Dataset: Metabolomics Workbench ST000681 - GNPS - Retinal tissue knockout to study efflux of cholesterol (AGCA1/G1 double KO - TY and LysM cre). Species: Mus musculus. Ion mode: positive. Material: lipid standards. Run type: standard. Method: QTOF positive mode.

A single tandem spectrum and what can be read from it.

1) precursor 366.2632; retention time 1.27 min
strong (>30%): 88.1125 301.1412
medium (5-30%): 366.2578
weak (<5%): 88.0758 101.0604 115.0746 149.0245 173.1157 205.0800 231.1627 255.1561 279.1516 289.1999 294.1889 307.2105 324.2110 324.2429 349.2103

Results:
1 (366.2632): Composition C21H36NO4+; not identified further. May be an in-source fragment. (p = 0.92).
Peak formulas, by exact mass: 88.1125 C5H14N+
